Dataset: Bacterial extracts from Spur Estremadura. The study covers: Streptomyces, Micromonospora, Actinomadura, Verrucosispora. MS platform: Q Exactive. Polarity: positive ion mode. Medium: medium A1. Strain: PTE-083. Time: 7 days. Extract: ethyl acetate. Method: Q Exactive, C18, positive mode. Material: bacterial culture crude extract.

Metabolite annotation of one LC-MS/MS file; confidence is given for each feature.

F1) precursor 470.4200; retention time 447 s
- Big peaks: 155.070 [C8H11O3+], 85.102 [C6H13+]
- Mid-size peaks: 81.070 [C6H9+], 281.211, 109.065 [C7H9O+], 144.081, 127.076 [C7H11O2+], 127.148 [C9H19+]
- Small peaks: 149.023, 425.354, 173.081, 420.448, 434.433
Best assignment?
Ion formula C28H56NO4+; adduct and structure open. (p = 1.00)

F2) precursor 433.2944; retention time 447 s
- Big peaks: 149.023 [C8H5O3+], 141.127 [C9H17O+], 85.102 [C6H13+]
- Mid-size peaks: 123.117 [C9H15+], 81.070 [C6H9+], 85.065 [C5H9O+]
- Small peaks: 83.086, 127.148, 97.101, 289.143, 167.034, 95.086
Which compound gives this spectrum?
Likely formula C26H40O5 ([M+H]+, ion C26H41O5+). (p = 0.83)

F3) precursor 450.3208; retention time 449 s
- Big peaks: 149.023 [C8H5O3+], 141.127 [C9H17O+], 85.102 [C6H13+]
- Mid-size peaks: 123.117 [C9H15+], 81.070 [C6H9+]
- Small peaks: 289.143, 127.148 [C9H19+], 85.065 [C5H9O+], 83.086, 97.101, 167.033, 95.086, 293.174, 275.164
Which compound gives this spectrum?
Likely formula C26H40O5 ([M+NH4]+, ion C26H44NO5+). (p = 0.96)

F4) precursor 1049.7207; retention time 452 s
- Big peaks: 86.097 [C5H12N+], 199.180 [C11H23N2O+]
- Mid-size peaks: 240.232 [C15H30NO+], 369.274, 227.175 [C12H23N2O2+], 351.264 [C20H35N2O3+], 201.123, 342.203, 229.118 [C10H17N2O4+], 699.462, 258.242, 455.285, 84.045 [C4H6NO+], 296.196
Annotation?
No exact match. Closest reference: Surfactin D, CC(C)CCCCCCCCCCC1CC(=O)NC(CCC(=O)O)C(=O)NC(CC(C)C)C(=O)NC(CC(C)C)C(=O)NC(C(C)C)C(=O)NC(CC(=O)O)C(=O)NC(CC(C)C)C(=O)NC(CC(C)C)C(=O)O1 ([M+H]+ 1050.7061), shifted by -0.9840 (+HN -O). That gives C54H96N8O12 ([M+H]+). Reads as O replaced by NH (such as acid to amide). The link is tentative.

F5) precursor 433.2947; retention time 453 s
- Big peaks: 149.023 [C8H5O3+], 85.102 [C6H13+]
- Mid-size peaks: 123.117 [C9H15+], 141.127 [C9H17O+], 81.071 [C6H9+]
- Small peaks: 127.148 [C9H19+], 83.086, 85.065, 167.033, 95.086, 97.102, 242.251, 399.094, 324.241
Best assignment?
Likely formula C26H40O5 ([M+H]+, ion C26H41O5+). (p = 0.83)

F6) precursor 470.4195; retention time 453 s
- Big peaks: 155.070 [C8H11O3+]
- Mid-size peaks: 85.102 [C6H13+], 81.070 [C6H9+], 89.060, 127.075 [C7H11O2+], 144.080, 109.065 [C7H9O+], 133.086, 281.211
- Small peaks: 149.023, 127.149 [C9H19+], 177.112, 425.356, 134.089
What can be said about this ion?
Ion formula C28H56NO4+; adduct and structure open. (p = 1.00)

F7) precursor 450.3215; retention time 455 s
- Big peaks: 149.023 [C8H5O3+], 141.127 [C9H17O+], 85.102 [C6H13+]
- Mid-size peaks: 123.117 [C9H15+], 81.070 [C6H9+]
- Small peaks: 127.148 [C9H19+], 83.086, 85.065, 167.034, 275.163, 293.174, 97.102, 306.317, 306.259
Identity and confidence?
Ion formula C26H44NO5+; adduct and structure open. (p = 0.97)

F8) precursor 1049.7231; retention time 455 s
- Big peaks: 86.097 [C5H12N+], 199.180 [C11H23N2O+]
- Mid-size peaks: 240.232 [C15H30NO+], 342.203, 227.174, 369.273, 351.264 [C20H35N2O3+], 201.123 [C9H17N2O3+], 455.285, 229.117, 699.465, 258.243, 84.045 [C4H6NO+], 83.061 [C4H7N2+]
Best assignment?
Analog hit: Surfactin D | CC(C)CCCCCCCCCCC1CC(=O)NC(CCC(=O)O)C(=O)NC(CC(C)C)C(=O)NC(CC(C)C)C(=O)NC(C(C)C)C(=O)NC(CC(=O)O)C(=O)NC(CC(C)C)C(=O)NC(CC(C)C)C(=O)O1 | [M+H]+ | delta -0.9840 | +HN -O. Ion C54H97N8O12+, neutral C54H96N8O12. Probably O replaced by NH (such as acid to amide); the site is not known. The link is tentative.

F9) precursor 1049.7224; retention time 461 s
- Big peaks: 86.097 [C5H12N+]
- Mid-size peaks: 199.180 [C11H23N2O+], 227.175, 201.123 [C9H17N2O3+], 254.248 [C16H32NO+], 229.118 [C10H17N2O4+], 383.288, 84.045 [C4H6NO+], 365.279, 328.186 [C15H26N3O5+], 685.449, 441.270, 129.066 [C5H9N2O2+], 296.196 [C15H26N3O3+]
Best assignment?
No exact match. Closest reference: Surfactin D, CC(C)CCCCCCCCCCC1CC(=O)NC(CCC(=O)O)C(=O)NC(CC(C)C)C(=O)NC(CC(C)C)C(=O)NC(C(C)C)C(=O)NC(CC(=O)O)C(=O)NC(CC(C)C)C(=O)NC(CC(C)C)C(=O)O1 ([M+H]+ 1050.7061), shifted by -0.9840 (+HN -O). That gives C54H96N8O12 ([M+H]+). The scaffold is a hypothesis.

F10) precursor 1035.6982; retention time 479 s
- Big peaks: 86.097 [C5H12N+], 199.180 [C11H23N2O+]
- Mid-size peaks: 240.232 [C15H30NO+], 369.275, 227.175 [C12H23N2O2+], 685.445 [C39H61N2O8+], 201.122, 351.262, 328.186, 84.045 [C4H6NO+], 306.290 [C19H36N3+], 229.118, 482.358 [C26H48N3O5+], 258.244 [C15H32NO2+]
Best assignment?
C54H95N6O13+ fits the precursor and fragments; [M+H]+ of C54H94N6O13. Structure not assigned.

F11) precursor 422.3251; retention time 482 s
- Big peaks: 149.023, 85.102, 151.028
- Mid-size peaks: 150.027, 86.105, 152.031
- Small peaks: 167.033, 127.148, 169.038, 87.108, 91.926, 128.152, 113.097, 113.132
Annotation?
No confident match or formula.

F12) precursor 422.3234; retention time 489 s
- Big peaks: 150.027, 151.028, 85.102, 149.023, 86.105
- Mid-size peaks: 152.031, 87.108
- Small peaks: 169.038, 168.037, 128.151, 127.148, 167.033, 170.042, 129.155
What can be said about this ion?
Unknown.

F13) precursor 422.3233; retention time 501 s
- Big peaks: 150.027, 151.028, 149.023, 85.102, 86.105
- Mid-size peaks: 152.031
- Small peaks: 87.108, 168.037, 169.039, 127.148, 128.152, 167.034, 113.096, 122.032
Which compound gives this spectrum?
Unassigned.

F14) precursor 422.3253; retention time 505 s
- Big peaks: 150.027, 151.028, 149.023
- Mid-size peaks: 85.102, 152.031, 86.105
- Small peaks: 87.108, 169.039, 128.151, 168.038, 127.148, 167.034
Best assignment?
No confident match or formula.

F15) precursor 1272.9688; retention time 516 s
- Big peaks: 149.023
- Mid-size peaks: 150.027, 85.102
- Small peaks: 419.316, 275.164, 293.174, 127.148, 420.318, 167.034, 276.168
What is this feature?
No annotation.

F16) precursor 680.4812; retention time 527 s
- Big peaks: 495.266 [C30H40O4P+], 607.391 [C38H56O4P+ loss of C4H11N], 439.203 [C26H32O4P+], 551.327 [C34H48O4P+]
- Mid-size peaks: 663.452 [C42H64O4P+ loss of NH3], 383.138, 327.079 [C18H16O4P+]
- Small peaks: 306.283, 306.255, 125.055, 204.986, 197.952, 457.674, 213.065
What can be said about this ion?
[M+NH4]+ of C42H63O4P: Tris(2,4-di-tert-butylphenyl)phosphate, CC(C)(C)c1ccc(OP(=O)(Oc2ccc(C(C)(C)C)cc2C(C)(C)C)Oc2ccc(C(C)(C)C)cc2C(C)(C)C)c(C(C)(C)C)c1, or an isomer much like it. (p = 0.91).
Possible structures for C42H63O4P [M+NH4]+ (probability): Tris(2,4-di-tert-butylphenyl)phosphate, CC(C)(C)c1ccc(OP(=O)(Oc2ccc(C(C)(C)C)cc2C(C)(C)C)Oc2ccc(C(C)(C)C)cc2C(C)(C)C)c(C(C)(C)C)c1: 0.42; other: 0.58

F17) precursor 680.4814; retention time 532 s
- Big peaks: 495.266 [C30H40O4P+], 439.203 [C26H32O4P+], 551.327 [C34H48O4P+], 607.392 [C38H56O4P+ loss of C4H11N]
- Mid-size peaks: 663.453 [C42H64O4P+ loss of NH3], 383.142 [C22H24O4P+], 327.078 [C18H16O4P+]
- Small peaks: 306.243, 306.273, 306.302, 607.299, 415.796, 90.977, 184.890
Identity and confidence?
[M+NH4]+ of C42H63O4P: Tris(2,4-di-tert-butylphenyl)phosphate, CC(C)(C)c1ccc(OP(=O)(Oc2ccc(C(C)(C)C)cc2C(C)(C)C)Oc2ccc(C(C)(C)C)cc2C(C)(C)C)c(C(C)(C)C)c1, or an isomer much like it. (p = 0.91).
Possible structures for C42H63O4P [M+NH4]+ (probability): Tris(2,4-di-tert-butylphenyl)phosphate, CC(C)(C)c1ccc(OP(=O)(Oc2ccc(C(C)(C)C)cc2C(C)(C)C)Oc2ccc(C(C)(C)C)cc2C(C)(C)C)c(C(C)(C)C)c1: 0.41; other: 0.59
